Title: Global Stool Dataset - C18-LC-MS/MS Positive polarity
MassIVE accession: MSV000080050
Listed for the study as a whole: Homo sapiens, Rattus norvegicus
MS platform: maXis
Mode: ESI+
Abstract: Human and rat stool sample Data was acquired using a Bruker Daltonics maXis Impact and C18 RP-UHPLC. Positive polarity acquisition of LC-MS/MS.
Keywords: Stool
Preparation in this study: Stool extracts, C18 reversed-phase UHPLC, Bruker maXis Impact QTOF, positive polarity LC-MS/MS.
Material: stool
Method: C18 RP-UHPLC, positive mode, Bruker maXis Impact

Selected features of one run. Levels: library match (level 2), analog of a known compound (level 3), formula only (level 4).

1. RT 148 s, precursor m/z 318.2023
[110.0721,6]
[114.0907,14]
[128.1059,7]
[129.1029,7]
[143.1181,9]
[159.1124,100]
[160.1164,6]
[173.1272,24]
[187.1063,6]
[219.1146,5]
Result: Likely formula C14H27N3O5 ([M+H]+, ion C14H28N3O5+). Estimated probability 0.99.
Possible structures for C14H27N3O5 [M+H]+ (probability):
- Ser-Val-Ile, CCC(C)C(NC(=O)C(NC(=O)C(N)CO)C(C)C)C(=O)O (0.07)
- Ser-Val-Leu, CC(C)CC(NC(=O)C(NC(=O)C(N)CO)C(C)C)C(=O)O (0.05)
- Ser-Leu-Val, CC(C)CC(NC(=O)C(N)CO)C(=O)NC(C(=O)O)C(C)C (0.04)
- something else (0.84)
Peak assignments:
- 187.1063 C8H15N2O3+
- 173.1272 C8H17N2O2+
- 159.1124 C7H15N2O2+
- 143.1181 C7H15N2O+
- 129.1029 C6H13N2O+
- 128.1059 C7H14NO+
- 114.0907 C6H12NO+

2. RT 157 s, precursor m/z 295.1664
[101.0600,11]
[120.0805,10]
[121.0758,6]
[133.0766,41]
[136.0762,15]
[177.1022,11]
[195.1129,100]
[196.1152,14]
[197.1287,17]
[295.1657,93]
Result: Composition C15H23N2O4+; not identified further. Estimated probability 0.99.
Peak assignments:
- 295.1657 C15H23N2O4+ precursor
- 197.1287 C10H17N2O2+ (loss of C5H6O2)
- 195.1129 C10H15N2O2+
- 177.1022 C10H13N2O+
- 136.0762 C8H10NO+
- 133.0766 C8H9N2+
- 121.0758 C7H9N2+
- 120.0805 C8H10N+
- 101.0600 C5H9O2+

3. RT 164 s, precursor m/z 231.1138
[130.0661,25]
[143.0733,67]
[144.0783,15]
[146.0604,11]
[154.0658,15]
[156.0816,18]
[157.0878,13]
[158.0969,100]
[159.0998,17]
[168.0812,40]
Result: Level 2: Tetrahydroharman-3-carboxylic acid | C13H14N2O2 | [M+H]+ | CC1NC(C(=O)O)Cc2c1[nH]c1ccccc21.
Peak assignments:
- 168.0812 C12H10N+ (loss of CH5NO2)
- 158.0969 C11H12N+ (loss of C2H3NO2)
- 156.0816 C11H10N+ (loss of C2H5NO2)
- 154.0658 C11H8N+ (loss of C2H7NO2)
- 146.0604 C9H8NO+ (loss of C4H7NO)
- 130.0661 C9H8N+ indolylmethyl (quinolinium)

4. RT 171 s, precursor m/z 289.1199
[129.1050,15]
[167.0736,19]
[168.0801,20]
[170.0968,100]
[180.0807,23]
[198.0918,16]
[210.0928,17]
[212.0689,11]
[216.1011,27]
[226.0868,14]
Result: Likely formula C15H16N2O4 ([M+H]+, ion C15H17N2O4+). Estimated probability 0.94.
Possible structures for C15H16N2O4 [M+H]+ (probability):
- O=C(O)CCC1NC(C(=O)O)Cc2c1[nH]c1ccccc21 (0.49)
- O=C(O)CCC1(C(=O)O)NCCc2c1[nH]c1ccccc21 (0.09)
- something else (0.42)
Peak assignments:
- 226.0868 C14H12NO2+ (loss of CH5NO2)
- 216.1011 C13H14NO2+ (loss of C2H3NO2)
- 212.0689 C13H10NO2+ (loss of C2H7NO2)
- 198.0918 C13H12NO+ (loss of C2H5NO3)
- 180.0807 C13H10N+
- 170.0968 C12H12N+
- 168.0801 C12H10N+

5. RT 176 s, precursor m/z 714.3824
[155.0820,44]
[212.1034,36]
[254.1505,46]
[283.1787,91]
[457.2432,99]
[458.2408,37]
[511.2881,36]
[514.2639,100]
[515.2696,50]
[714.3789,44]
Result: Likely formula C30H51N9O11 ([M+H]+, ion C30H52N9O11+). Estimated probability 0.91.
Peak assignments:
- 714.3789 C30H52N9O11+ precursor
- 283.1787 C18H23N2O+
- 212.1034 C9H14N3O3+
- 155.0820 C7H11N2O2+

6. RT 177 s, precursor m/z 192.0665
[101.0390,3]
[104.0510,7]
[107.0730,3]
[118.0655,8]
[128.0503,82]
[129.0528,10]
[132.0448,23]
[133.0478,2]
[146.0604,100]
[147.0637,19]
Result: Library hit: (2-oxo-2,3-dihydro-1H-indol-3-yl)acetic acid; C10H9NO3; [M+H]+; O=C(O)CC1C(O)=Nc2ccccc21.
Peak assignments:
- 146.0604 C9H8NO+ (loss of CH2O2)
- 132.0448 C8H6NO+ from *C1C(O)=Nc2ccccc21
- 128.0503 C9H6N+ (loss of CH2O2 + H2O)
- 118.0655 C8H8N+ (loss of C2H2O3)
- 101.0390 C8H5+ (loss of C2H5NO3)
